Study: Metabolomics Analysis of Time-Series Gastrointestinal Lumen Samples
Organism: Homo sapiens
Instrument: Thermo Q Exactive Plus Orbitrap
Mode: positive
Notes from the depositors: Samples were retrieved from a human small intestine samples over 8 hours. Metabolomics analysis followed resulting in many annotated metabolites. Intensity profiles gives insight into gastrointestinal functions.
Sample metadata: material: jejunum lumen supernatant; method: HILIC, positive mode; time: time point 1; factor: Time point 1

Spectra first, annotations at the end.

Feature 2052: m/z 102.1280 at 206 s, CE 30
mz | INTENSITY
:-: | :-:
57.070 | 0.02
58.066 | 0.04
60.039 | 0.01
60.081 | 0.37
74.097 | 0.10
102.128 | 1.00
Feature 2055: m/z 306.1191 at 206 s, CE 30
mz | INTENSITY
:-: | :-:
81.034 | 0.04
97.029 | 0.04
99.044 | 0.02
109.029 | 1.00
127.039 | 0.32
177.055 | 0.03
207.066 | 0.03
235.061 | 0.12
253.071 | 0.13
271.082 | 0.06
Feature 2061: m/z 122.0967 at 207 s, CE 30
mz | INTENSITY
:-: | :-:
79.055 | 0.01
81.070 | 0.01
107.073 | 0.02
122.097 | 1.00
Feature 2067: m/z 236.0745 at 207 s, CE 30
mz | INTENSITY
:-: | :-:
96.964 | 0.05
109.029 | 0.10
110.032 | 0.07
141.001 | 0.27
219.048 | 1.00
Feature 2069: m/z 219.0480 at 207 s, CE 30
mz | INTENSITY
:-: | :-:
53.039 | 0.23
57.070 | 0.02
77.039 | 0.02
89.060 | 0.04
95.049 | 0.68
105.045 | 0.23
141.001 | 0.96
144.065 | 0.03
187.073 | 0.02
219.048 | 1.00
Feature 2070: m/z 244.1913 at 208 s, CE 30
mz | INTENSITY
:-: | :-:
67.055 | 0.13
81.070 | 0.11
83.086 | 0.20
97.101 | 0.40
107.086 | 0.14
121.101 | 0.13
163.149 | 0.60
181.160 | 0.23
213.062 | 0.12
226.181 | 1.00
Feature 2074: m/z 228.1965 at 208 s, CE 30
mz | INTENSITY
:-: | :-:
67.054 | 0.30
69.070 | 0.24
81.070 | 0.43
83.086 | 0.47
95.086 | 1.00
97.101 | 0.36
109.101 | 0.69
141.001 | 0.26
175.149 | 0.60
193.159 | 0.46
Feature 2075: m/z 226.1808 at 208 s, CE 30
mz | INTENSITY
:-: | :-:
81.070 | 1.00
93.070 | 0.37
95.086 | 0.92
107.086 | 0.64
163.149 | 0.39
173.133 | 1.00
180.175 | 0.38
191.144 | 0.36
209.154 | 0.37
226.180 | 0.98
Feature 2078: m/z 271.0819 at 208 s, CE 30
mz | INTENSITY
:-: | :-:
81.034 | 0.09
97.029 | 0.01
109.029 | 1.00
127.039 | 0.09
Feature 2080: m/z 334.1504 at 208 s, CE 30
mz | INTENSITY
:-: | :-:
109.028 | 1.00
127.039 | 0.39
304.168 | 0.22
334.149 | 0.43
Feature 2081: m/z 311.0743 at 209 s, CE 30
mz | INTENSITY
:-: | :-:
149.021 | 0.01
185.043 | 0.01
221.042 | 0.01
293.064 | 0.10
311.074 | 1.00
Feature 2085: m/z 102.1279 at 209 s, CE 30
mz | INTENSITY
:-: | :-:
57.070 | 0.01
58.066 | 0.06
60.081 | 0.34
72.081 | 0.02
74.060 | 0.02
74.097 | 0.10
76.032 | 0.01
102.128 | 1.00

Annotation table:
2052 (102.1280): Ion formula C6H16N+; adduct and structure open. Likely class: Organonitrogen compounds. (p = 1.00).
Assigned peaks: m/z 102.128 C6H16N+ precursor; m/z 74.097 C4H12N+ (loss of C2H4); m/z 60.081 C3H10N+ (loss of C3H6); m/z 58.066 C3H8N+ (loss of C3H8); m/z 57.070 C4H9+ (loss of C2H7N)
2055 (306.1191): Ion formula C12H20NO8+; adduct and structure open.
Assigned peaks: m/z 271.082 C12H15O7+ (loss of H2O + NH3); m/z 253.071 C12H13O6+ (loss of 2 H2O + NH3); m/z 235.061 C12H11O5+ (loss of H9NO3); m/z 127.039 C6H7O3+; m/z 109.029 C6H5O2+; m/z 81.034 C5H5O+
2061 (122.0967): Ion formula C8H12N+; adduct and structure open. (p = 1.00).
Assigned peaks: m/z 122.097 C8H12N+ precursor; m/z 107.073 C7H9N+•; m/z 81.070 C6H9+ (loss of C2H3N); m/z 79.055 C6H7+ (loss of C2H5N)
2067 (236.0745): Ion formula C12H14NO2S+; adduct and structure open. (p = 0.92).
Assigned peaks: m/z 219.048 C12H11O2S+ (loss of NH3); m/z 141.001 C6H5O2S+ (loss of C6H9N); m/z 109.029 C6H5O2+
2069 (219.0480): Likely formula C12H10O2S ([M+H]+, ion C12H11O2S+). (p = 1.00).
Possible structures for C12H10O2S [M+H]+ (probability): 45% Diphenylsulfone, O=S(=O)(c1ccccc1)c1ccccc1; 55% none of these
Assigned peaks: m/z 219.048 C12H11O2S+ precursor; m/z 141.001 C6H5O2S+ (loss of C6H6); m/z 95.049 C6H7O+; m/z 53.039 C4H5+
2070 (244.1913): Likely formula C13H25NO3 ([M+H]+, ion C13H26NO3+). (p = 0.93).
Possible structures for C13H25NO3 [M+H]+ (probability): 16% 12-formamidododecanoic acid, O=CNCCCCCCCCCCCC(=O)O; 9% N-Undecanoylglycine, CCCCCCCCCCC(=O)NCC(=O)O; 3% 13-amino-13-oxotridecanoic acid, NC(=O)CCCCCCCCCCCC(=O)O (in silico); 72% none of these
Assigned peaks: m/z 226.181 C13H24NO2+ (loss of H2O); m/z 181.160 C12H21O+ (loss of CH5NO2); m/z 163.149 C12H19+ (loss of CH7NO3); m/z 121.101 C9H13+; m/z 107.086 C8H11+; m/z 97.101 C7H13+; m/z 83.086 C6H11+; m/z 81.070 C6H9+; m/z 67.055 C5H7+
2074 (228.1965): Ion formula C13H26NO2+; adduct and structure open.
Assigned peaks: m/z 193.159 C13H21O+ (loss of H2O + NH3); m/z 175.149 C13H19+ (loss of 2 H2O + NH3); m/z 109.101 C8H13+; m/z 97.101 C7H13+; m/z 95.086 C7H11+; m/z 83.086 C6H11+; m/z 81.070 C6H9+; m/z 69.070 C5H9+; m/z 67.054 C5H7+
2075 (226.1808): Ion formula C13H24NO2+; adduct and structure open. (p = 1.00).
Assigned peaks: m/z 226.180 C13H24NO2+ precursor; m/z 209.154 C13H21O2+ (loss of NH3); m/z 191.144 C13H19O+ (loss of H2O + NH3); m/z 180.175 C12H22N+ (loss of CH2O2); m/z 173.133 C13H17+ (loss of 2 H2O + NH3); m/z 163.149 C12H19+ (loss of CH5NO2); m/z 107.086 C8H11+; m/z 95.086 C7H11+; m/z 93.070 C7H9+; m/z 81.070 C6H9+
2078 (271.0819): Ion formula C12H15O7+; adduct and structure open. Likely class: Carboxylic acids and derivatives.
Assigned peaks: m/z 127.039 C6H7O3+; m/z 109.029 C6H5O2+; m/z 81.034 C5H5O+
2080 (334.1504): Ion formula C14H24NO8+; adduct and structure open.
Possible structures (probability): 37% COC1OC(COC(=O)CNC(=O)OC(C)(C)C)C(O)C(O)C1O as [M+H-H2O]+; 11% CCCC(=O)NC1C(O)OC(COC(C)=O)C(OC(C)=O)C1O as [M+H]+; 9% COCC1OC(OC)C(NC(C)=O)C(OC(C)=O)C1OC(C)=O as [M+H]+; 43% none of these
Assigned peaks: m/z 334.149 C14H24NO8+ precursor; m/z 127.039 C6H7O3+; m/z 109.028 C6H5O2+
2081 (311.0743): Likely formula C12H16O8 ([M+Na]+, ion C12H16NaO8+).
Assigned peaks: m/z 311.074 C12H16NaO8+ precursor; m/z 293.064 C12H14NaO7+ (loss of H2O); m/z 221.042 C9H10NaO5+ (loss of C3H6O3); m/z 185.043 C6H10NaO5+; m/z 149.021 C6H6NaO3+
2085 (102.1279): Ion formula C6H16N+; adduct and structure open.
Assigned peaks: m/z 102.128 C6H16N+ precursor; m/z 74.097 C4H12N+ (loss of C2H4); m/z 72.081 C4H10N+ (loss of C2H6); m/z 60.081 C3H10N+ (loss of C3H6); m/z 58.066 C3H8N+ (loss of C3H8)
